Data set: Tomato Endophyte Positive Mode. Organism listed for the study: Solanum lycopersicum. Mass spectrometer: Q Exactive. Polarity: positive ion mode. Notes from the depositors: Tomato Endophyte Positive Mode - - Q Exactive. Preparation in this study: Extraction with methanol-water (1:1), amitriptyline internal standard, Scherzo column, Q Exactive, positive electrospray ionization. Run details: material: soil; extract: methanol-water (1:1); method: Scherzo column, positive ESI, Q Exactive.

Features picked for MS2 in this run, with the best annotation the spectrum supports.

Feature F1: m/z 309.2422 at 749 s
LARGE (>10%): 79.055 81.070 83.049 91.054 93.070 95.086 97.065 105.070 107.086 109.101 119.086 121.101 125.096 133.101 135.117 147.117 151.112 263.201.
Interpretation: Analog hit: FA 18:2 | [M+H]+ | delta +27.9949 | +CO. Ion C19H33O3+, neutral C19H32O3. The scaffold is a hypothesis.
Peaks: 79.055 C6H7+; 81.070 C6H9+; 83.049 C5H7O+; 91.054 C7H7+; 93.070 C7H9+; 95.086 C7H11+; 97.065 C6H9O+; 105.070 C8H9+; 107.086 C8H11+; 109.101 C8H13+; 119.086 C9H11+; 125.096 C8H13O+; 135.117 C10H15+; 147.117 C11H15+; 151.112 C10H15O+

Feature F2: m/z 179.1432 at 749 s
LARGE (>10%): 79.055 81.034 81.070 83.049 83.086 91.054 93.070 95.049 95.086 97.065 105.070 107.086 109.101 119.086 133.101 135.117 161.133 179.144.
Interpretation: The ion is C12H19O+. Estimated probability 1.00.
Peaks: 79.055 C6H7+; 81.034 C5H5O+ (loss of C7H14); 81.070 C6H9+ (loss of C6H10O); 83.049 C5H7O+ (loss of C7H12); 83.086 C6H11+ (loss of C6H8O); 91.054 C7H7+ (loss of C5H12O); 93.070 C7H9+ (loss of C5H10O); 95.049 C6H7O+ (loss of C6H12); 95.086 C7H11+ (loss of C5H8O); 97.065 C6H9O+ (loss of C6H10); 105.070 C8H9+ (loss of C4H10O); 107.086 C8H11+ (loss of C4H8O); 109.101 C8H13+ (loss of C4H6O); 119.086 C9H11+ (loss of C3H8O); 135.117 C10H15+ (loss of C2H4O); 161.133 C12H17+ (loss of H2O); 179.144 precursor

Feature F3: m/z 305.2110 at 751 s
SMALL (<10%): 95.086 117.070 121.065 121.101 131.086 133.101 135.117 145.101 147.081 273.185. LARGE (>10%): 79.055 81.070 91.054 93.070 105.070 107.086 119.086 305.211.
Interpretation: The ion is C19H29O3+. Estimated probability 1.00.
Peaks: 79.055 C6H7+; 81.070 C6H9+; 91.054 C7H7+; 93.070 C7H9+; 95.086 C7H11+; 105.070 C8H9+; 107.086 C8H11+; 117.070 C9H9+; 119.086 C9H11+; 121.065 C8H9O+; 131.086 C10H11+; 135.117 C10H15+; 145.101 C11H13+; 147.081 C10H11O+; 273.185 C18H25O2+ (loss of CH4O); 305.211 precursor

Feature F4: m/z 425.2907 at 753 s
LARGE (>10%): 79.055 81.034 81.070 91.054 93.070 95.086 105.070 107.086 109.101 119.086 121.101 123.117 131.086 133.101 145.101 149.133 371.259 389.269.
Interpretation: C24H41O6+; most likely C24H40O6 as [M+H]+. No structure assigned. Estimated probability 0.79.
Peaks: 79.055 C6H7+; 81.034 C5H5O+; 81.070 C6H9+; 91.054 C7H7+; 93.070 C7H9+; 95.086 C7H11+; 105.070 C8H9+; 107.086 C8H11+; 109.101 C8H13+; 119.086 C9H11+; 123.117 C9H15+; 131.086 C10H11+; 145.101 C11H13+; 149.133 C11H17+; 371.259 C24H35O3+ (loss of 3 H2O); 389.269 C24H37O4+ (loss of 2 H2O)

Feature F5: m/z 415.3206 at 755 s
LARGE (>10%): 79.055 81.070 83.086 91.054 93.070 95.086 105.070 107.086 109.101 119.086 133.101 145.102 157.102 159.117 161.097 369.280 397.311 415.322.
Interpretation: The ion is C27H43O3+. Estimated probability 0.99.
Peaks: 79.055 C6H7+; 81.070 C6H9+; 83.086 C6H11+; 91.054 C7H7+; 93.070 C7H9+; 95.086 C7H11+; 105.070 C8H9+; 107.086 C8H11+; 109.101 C8H13+; 119.086 C9H11+; 145.102 C11H13+; 157.102 C12H13+; 159.117 C12H15+; 161.097 C11H13O+; 369.280 C25H37O2+ (loss of C2H6O); 397.311 C27H41O2+ (loss of H2O); 415.322 precursor

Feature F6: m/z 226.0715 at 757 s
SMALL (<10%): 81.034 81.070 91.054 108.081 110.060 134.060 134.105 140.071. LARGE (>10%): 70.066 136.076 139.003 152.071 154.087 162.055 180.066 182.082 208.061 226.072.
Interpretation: C10H12NO5+; most likely C10H11NO5 as [M+H]+. No structure assigned. Estimated probability 0.86.
Peaks: 70.066 C4H8N+; 81.034 C5H5O+; 81.070 C6H9+; 91.054 C7H7+; 108.081 C7H10N+; 110.060 C6H8NO+; 134.060 C8H8NO+ (loss of C2H4O4); 136.076 C8H10NO+ (loss of C2H2O4); 140.071 C7H10NO2+ (loss of C3H2O3); 152.071 C8H10NO2+ (loss of C2H2O3); 154.087 C8H12NO2+ (loss of C2O3); 162.055 C9H8NO2+ (loss of CH2O2 + H2O); 180.066 C9H10NO3+ (loss of CH2O2); 182.082 C9H12NO3+ (loss of CO2); 208.061 C10H10NO4+ (loss of H2O); 226.072 precursor

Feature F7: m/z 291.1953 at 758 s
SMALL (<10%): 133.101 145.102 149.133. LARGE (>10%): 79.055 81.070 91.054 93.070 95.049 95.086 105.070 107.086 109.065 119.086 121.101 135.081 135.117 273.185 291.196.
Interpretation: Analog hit: FA 18:4+1O | CCC=CCC1C(=O)C=CC1CCCCCCCC(=O)O | [M+H-H2O]+ | delta +15.9949 | +O. Ion formula C18H27O3+. Reads as an extra oxygen (hydroxylated or oxidized form). The scaffold is a hypothesis.
Peaks: 79.055 C6H7+; 81.070 C6H9+; 91.054 C7H7+; 93.070 C7H9+; 95.049 C6H7O+; 95.086 C7H11+; 105.070 C8H9+; 107.086 C8H11+; 109.065 C7H9O+; 119.086 C9H11+; 135.081 C9H11O+; 135.117 C10H15+; 145.102 C11H13+; 149.133 C11H17+; 273.185 C18H25O2+ (loss of H2O); 291.196 precursor

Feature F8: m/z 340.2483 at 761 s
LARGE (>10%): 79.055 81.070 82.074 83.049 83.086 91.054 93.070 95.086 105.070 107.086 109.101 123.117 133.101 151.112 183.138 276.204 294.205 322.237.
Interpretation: The ion is C19H34NO4+. Estimated probability 1.00.
Peaks: 79.055 C6H7+; 81.070 C6H9+; 83.049 C5H7O+; 83.086 C6H11+; 91.054 C7H7+; 93.070 C7H9+; 95.086 C7H11+; 105.070 C8H9+; 107.086 C8H11+; 109.101 C8H13+; 123.117 C9H15+; 151.112 C10H15O+; 183.138 C11H19O2+; 322.237 C19H32NO3+ (loss of H2O)
